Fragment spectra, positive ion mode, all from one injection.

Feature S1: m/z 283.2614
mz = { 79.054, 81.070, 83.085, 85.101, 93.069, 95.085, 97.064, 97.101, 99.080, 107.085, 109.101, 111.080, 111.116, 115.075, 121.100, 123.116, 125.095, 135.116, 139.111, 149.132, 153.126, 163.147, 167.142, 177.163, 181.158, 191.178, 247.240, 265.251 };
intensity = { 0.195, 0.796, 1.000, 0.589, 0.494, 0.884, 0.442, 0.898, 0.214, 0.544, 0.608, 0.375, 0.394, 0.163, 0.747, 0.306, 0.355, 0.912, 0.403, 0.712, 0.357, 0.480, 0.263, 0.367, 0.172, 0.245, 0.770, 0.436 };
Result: Fragment formulas: 135.116 C10H15+, 97.101 C7H13+, 95.085 C7H11+, 83.085 C6H11+. The ion is C18H35O2+. Estimated probability 1.00. RT = 660 s

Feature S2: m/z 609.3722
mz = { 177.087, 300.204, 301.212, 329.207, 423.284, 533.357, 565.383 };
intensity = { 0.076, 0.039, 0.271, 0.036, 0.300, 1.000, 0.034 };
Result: Fragment formulas: 533.357 C33H50NaO4+, 423.284 C26H40NaO3+, 301.212 C18H30NaO2+, 177.087 C9H14NaO2+. Ion C35H54NaO7+, likely [M+Na]+ of C35H54O7; structure open. Estimated probability 0.99. RT = 662 s

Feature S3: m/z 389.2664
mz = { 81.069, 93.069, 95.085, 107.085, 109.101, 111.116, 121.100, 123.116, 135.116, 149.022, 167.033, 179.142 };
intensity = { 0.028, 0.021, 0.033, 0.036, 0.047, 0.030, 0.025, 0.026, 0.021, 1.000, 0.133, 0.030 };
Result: Assigned ions: 167.033 C8H7O4+, 149.022 C8H5O3+. The ion is C24H37O4+. Estimated probability 0.99. RT = 667 s

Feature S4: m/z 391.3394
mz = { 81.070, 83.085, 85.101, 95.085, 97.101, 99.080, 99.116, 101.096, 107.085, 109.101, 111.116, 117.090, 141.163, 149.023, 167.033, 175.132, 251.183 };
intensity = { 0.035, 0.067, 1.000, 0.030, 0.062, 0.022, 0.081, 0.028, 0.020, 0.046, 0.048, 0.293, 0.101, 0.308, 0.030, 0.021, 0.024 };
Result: Assigned ions: 141.163 C10H21+, 117.090 C6H13O2+, 99.116 C7H15+, 85.101 C6H13+. Ion C22H47O5+, likely [M+H]+ of C22H46O5; structure open. Estimated probability 0.94. RT = 669 s.
Possible structures for C22H46O5 [M+H]+ (probability): CCCCCCCCCCOCC(C)OCC(C)OCC(C)OCC(C)O, p=0.30; 2-[2-[2-(2-tetradecoxyethoxy)ethoxy]ethoxy]ethanol, CCCCCCCCCCCCCCOCCOCCOCCOCCO, p=0.18; 2-[2-[2-(2-decoxypropoxy)propoxy]propoxy]propan-1-ol, CCCCCCCCCCOC(C)COC(C)COC(C)COC(C)CO, p=0.07; 1-[2-[2-[2-(2-butoxyethoxy)ethoxy]ethoxy]ethoxy]decane, CCCCCCCCCCOCCOCCOCCOCCOCCCC, p=0.05; other, p=0.40

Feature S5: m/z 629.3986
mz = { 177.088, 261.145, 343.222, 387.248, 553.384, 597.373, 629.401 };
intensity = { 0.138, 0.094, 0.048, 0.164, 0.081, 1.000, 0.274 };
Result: Fragments: 597.373 C34H54NaO7+, 387.248 C22H36NaO4+, 261.145 C14H22NaO3+, 177.088 C9H14NaO2+. Ion C35H58NaO8+, likely [M+Na]+ of C35H58O8; structure open. Estimated probability 0.98. RT = 669 s

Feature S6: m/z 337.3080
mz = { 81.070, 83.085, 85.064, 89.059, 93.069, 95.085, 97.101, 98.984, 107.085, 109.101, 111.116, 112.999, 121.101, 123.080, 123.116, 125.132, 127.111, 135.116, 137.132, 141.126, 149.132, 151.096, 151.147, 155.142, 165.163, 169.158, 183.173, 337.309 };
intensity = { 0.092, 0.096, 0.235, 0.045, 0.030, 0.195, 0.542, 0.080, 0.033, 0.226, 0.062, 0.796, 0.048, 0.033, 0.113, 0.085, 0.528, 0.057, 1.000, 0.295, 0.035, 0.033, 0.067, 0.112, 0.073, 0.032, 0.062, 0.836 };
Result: Main product ions: 141.126 C9H17O+, 137.132 C10H17+, 127.111 C8H15O+, 109.101 C8H13+, 97.101 C7H13+, 85.064 C5H9O+. The ion is C22H41O2+. Estimated probability 0.95. RT = 670 s

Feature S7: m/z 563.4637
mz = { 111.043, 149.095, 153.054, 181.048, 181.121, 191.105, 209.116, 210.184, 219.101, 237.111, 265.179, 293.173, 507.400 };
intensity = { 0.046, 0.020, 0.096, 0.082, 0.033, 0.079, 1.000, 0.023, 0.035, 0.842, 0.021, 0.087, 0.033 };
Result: Peaks explained: 237.111 C13H17O4+, 209.116 C12H17O3+, 153.054 C8H9O3+. Ion C35H63O5+, likely [M+H]+ of C35H62O5; structure open. Estimated probability 0.97. RT = 676 s

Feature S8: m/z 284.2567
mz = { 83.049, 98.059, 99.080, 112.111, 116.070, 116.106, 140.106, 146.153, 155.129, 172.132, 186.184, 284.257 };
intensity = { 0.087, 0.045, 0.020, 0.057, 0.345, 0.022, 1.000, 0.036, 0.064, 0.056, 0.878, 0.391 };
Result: Fragment formulas: 186.184 C11H24NO+, 172.132 C9H18NO2+, 140.106 C8H14NO+, 116.070 C5H10NO2+, 112.111 C7H14N+, 83.049 C5H7O+. Ion C17H34NO2+, likely [M+H]+ of C17H33NO2; structure open. Estimated probability 0.78. RT = 678 s.
Possible structures for C17H33NO2 [M+H]+ (probability): 2,2,6,6-tetramethyl-1-octoxypiperidin-4-one, CCCCCCCCON1C(C)(C)CC(=O)CC1(C)C, p=0.45; 2,2,6,6-tetramethyl-1-octan-2-yloxypiperidin-4-one, CCCCCCC(C)ON1C(C)(C)CC(=O)CC1(C)C, p=0.03; other, p=0.52

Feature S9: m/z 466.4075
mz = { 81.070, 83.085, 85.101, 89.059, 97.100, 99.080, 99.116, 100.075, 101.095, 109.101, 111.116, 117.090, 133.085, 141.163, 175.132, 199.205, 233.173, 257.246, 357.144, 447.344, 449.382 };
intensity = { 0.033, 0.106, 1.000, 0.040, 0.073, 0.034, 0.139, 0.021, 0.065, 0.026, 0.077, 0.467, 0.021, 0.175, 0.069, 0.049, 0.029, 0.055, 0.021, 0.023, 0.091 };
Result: Fragment formulas: 141.163 C10H21+, 117.090 C6H13O2+, 85.101 C6H13+. Ion C25H56NO6+, likely [M+NH4]+ of C25H52O6; structure open. Estimated probability 0.96. RT = 680 s.
Possible structures for C25H52O6 [M+NH4]+ (probability): CCCCCCCCCCOCC(C)OCC(C)OCC(C)OCC(C)OCC(C)O (in silico), p=0.19; CCCCCCCCCCOC(C)COC(C)COC(C)COC(C)COC(C)CO, p=0.04; other, p=0.77

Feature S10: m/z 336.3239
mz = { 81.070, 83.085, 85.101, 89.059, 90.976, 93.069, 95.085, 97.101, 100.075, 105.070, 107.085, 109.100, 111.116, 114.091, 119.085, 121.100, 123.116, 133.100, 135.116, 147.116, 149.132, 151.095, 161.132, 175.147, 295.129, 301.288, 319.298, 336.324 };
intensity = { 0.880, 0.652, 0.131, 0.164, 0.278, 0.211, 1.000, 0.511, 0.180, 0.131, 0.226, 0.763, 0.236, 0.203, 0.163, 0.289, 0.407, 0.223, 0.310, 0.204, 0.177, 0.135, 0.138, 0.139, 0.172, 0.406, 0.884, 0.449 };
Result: Fragments: 319.298 C22H39O+, 95.085 C7H11+. Ion C22H42NO+, likely [M+H]+ of C22H41NO; structure open. Estimated probability 0.95. RT = 687 s

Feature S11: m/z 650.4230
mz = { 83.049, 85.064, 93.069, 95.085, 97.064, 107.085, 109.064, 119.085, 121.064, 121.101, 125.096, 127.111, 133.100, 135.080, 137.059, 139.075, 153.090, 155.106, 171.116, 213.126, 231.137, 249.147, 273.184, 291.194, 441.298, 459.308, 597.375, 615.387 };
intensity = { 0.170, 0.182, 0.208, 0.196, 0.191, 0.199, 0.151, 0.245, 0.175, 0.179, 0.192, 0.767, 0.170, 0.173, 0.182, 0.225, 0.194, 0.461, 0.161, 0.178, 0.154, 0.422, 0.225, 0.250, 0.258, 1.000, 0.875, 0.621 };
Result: Fragments: 615.387 C36H55O8+, 597.375 C36H53O7+, 459.308 C28H43O5+, 127.111 C8H15O+. Ion C36H60NO9+, likely [M+NH4]+ of C36H56O9; structure open. Estimated probability 0.97. RT = 692 s

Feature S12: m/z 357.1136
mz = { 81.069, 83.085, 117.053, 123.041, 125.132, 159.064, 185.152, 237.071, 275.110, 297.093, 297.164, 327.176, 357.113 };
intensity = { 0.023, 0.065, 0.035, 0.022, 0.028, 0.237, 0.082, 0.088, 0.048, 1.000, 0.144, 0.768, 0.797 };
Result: Fragments: 297.093 C12H18NaO7+, 275.110 C12H19O7+, 237.071 C10H14NaO5+, 185.152 C11H21O2+, 159.064 C7H11O4+, 83.085 C6H11+. Ion C14H22NaO9+, likely [M+Na]+ of C14H22O9; structure open. Estimated probability 0.99. RT = 698 s.
Possible structures for C14H22O9 [M+Na]+ (probability): [2-acetyloxy-3-(2,3-diacetyloxypropoxy)propyl] acetate, CC(=O)OCC(COCC(COC(C)=O)OC(C)=O)OC(C)=O, p=0.37; CC(=O)OCC(COC(C)=O)OC(COC(C)=O)COC(C)=O, p=0.12; CC(=O)OCC(COC(C)=O)OCC(COC(C)=O)OC(C)=O, p=0.09; CC(=O)OC(OC(C)=O)C(C)OC(C)C(OC(C)=O)OC(C)=O, p=0.03; other, p=0.39

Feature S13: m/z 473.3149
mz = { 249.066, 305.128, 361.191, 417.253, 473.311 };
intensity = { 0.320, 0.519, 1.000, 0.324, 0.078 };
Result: Assigned ions: 417.253 C25H38O3P+, 361.191 C21H30O3P+, 305.128 C17H22O3P+. Ion C29H46O3P+, likely [M+H]+ of C29H45O3P; structure open. Estimated probability 0.93. RT = 700 s.
Possible structures for C29H45O3P [M+H]+ (probability): CC(C)(C)c1ccc(OP(C)(=O)Oc2ccc(C(C)(C)C)cc2C(C)(C)C)c(C(C)(C)C)c1, p=0.25; bis(2,4-ditert-butylphenyl) methyl phosphite, COP(Oc1ccc(C(C)(C)C)cc1C(C)(C)C)Oc1ccc(C(C)(C)C)cc1C(C)(C)C, p=0.14; Cc1cc(C(C)(C)C)c(OP(O)Oc2ccc(C(C)(C)C)cc2C(C)(C)C)c(C(C)(C)C)c1, p=0.11; other, p=0.50

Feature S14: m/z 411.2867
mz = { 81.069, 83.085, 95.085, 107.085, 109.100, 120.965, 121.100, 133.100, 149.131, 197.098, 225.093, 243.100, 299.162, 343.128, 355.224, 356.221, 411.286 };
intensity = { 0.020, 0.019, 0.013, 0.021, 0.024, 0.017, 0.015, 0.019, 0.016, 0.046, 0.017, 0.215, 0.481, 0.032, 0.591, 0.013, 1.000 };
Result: The ion is C27H39O3+. Estimated probability 0.97. RT = 706 s

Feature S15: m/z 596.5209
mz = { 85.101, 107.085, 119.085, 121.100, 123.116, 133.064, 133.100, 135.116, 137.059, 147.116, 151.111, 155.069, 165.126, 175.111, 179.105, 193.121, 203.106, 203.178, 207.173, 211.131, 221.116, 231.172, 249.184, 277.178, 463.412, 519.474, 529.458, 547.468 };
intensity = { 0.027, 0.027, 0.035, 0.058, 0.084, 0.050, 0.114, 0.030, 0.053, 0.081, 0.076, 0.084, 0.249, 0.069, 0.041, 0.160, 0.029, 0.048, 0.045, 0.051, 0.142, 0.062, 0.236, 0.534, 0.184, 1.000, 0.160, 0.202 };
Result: Main product ions: 547.468 C35H63O4+, 519.474 C34H63O3+, 463.412 C30H55O3+, 277.178 C17H25O3+, 249.184 C16H25O2+, 165.126 C11H17O+. Ion C36H70NO5+, likely [M+NH4]+ of C36H66O5; structure open. Estimated probability 0.98. RT = 709 s

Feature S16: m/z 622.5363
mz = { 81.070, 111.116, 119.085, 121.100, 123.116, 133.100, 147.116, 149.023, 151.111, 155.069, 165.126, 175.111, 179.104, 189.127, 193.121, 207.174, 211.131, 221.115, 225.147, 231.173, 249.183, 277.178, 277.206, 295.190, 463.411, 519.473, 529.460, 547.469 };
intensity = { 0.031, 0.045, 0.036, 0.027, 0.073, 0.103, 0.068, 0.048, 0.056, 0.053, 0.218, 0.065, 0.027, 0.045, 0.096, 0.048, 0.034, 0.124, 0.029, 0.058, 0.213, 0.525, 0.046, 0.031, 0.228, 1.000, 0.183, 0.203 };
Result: Fragments: 519.473 C34H63O3+, 463.411 C30H55O3+, 277.178 C17H25O3+, 165.126 C11H17O+. Ion formula probably C38H72NO5+. Estimated probability 0.78. RT = 709 s

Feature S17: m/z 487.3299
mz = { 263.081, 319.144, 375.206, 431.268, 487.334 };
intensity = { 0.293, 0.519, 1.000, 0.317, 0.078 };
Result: Main product ions: 431.268 C26H40O3P+, 375.206 C22H32O3P+, 319.144 C18H24O3P+. Ion C30H48O3P+, likely [M+H]+ of C30H47O3P; structure open. Estimated probability 0.98. RT = 715 s.
Possible structures for C30H47O3P [M+H]+ (probability): CCP(=O)(Oc1ccc(C(C)(C)C)cc1C(C)(C)C)Oc1ccc(C(C)(C)C)cc1C(C)(C)C (in silico), p=0.08; bis(2,4-ditert-butyl-6-methylphenyl) hydrogen phosphite, Cc1cc(C(C)(C)C)cc(C(C)(C)C)c1OP(O)Oc1c(C)cc(C(C)(C)C)cc1C(C)(C)C, p=0.06; bis(2,4-ditert-butylphenyl) ethyl phosphite, CCOP(Oc1ccc(C(C)(C)C)cc1C(C)(C)C)Oc1ccc(C(C)(C)C)cc1C(C)(C)C, p=0.04; bis(2,6-ditert-butyl-4-methylphenyl) hydrogen phosphite, Cc1cc(C(C)(C)C)c(OP(O)Oc2c(C(C)(C)C)cc(C)cc2C(C)(C)C)c(C(C)(C)C)c1, p=0.04; other, p=0.78

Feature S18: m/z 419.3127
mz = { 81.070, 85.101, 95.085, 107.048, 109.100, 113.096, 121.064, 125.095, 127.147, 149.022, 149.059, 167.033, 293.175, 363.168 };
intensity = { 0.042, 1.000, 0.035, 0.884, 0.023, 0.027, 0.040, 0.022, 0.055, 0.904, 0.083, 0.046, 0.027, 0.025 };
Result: Fragment formulas: 149.022 C8H5O3+, 85.101 C6H13+. The ion is C26H43O4+. Estimated probability 1.00. RT = 718 s

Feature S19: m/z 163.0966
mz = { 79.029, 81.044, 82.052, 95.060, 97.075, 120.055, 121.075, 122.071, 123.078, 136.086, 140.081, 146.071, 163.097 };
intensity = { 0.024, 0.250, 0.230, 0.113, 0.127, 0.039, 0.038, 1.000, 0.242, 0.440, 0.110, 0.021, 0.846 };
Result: Fragment formulas: 136.086 C7H10N3+, 122.071 C6H8N3+, 81.044 C4H5N2+. The ion is C8H11N4+. Estimated probability 1.00. RT = 724 s

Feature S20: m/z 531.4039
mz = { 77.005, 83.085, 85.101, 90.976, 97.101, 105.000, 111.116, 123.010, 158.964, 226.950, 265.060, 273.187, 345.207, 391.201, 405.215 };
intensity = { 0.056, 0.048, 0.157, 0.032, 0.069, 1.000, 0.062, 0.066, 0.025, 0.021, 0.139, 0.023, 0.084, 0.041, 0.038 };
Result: Main product ions: 345.207 C18H33O4S+, 105.000 C3H5O2S+, 85.101 C6H13+. Ion C30H59O5S+, likely [M+H]+ of C30H58O5S; structure open. Estimated probability 0.95. RT = 770 s.
Possible structures for C30H58O5S [M+H]+ (probability): Didodecyl 3,3'-sulphinylbispropionate, CCCCCCCCCCCCOC(=O)CC[S+]([O-])CCC(=O)OCCCCCCCCCCCC, p=0.44; CCCCCCCCCCCCOC(=O)CCSCCC(=O)OCCCCCCC(O)CCCCC, p=0.04; CCCCCCCCCCCCOC(=O)CCSCC(O)C(=O)OCCCCCCCCCCCC, p=0.03; CCCCCCCCCCCCOC(=O)CCSCCC(=O)OCCCCCCCCCCCCO (in silico), p=0.03; other, p=0.46

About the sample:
Source given for the study: environmental samples
Acquired on: Q Exactive
Preparation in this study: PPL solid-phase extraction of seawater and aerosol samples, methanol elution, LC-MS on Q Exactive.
Sample metadata: extract: PPL solid-phase extraction, methanol elution; time: bloom 2A
Project: IIN - MART2018 Sea Spray Aerosol
Accession: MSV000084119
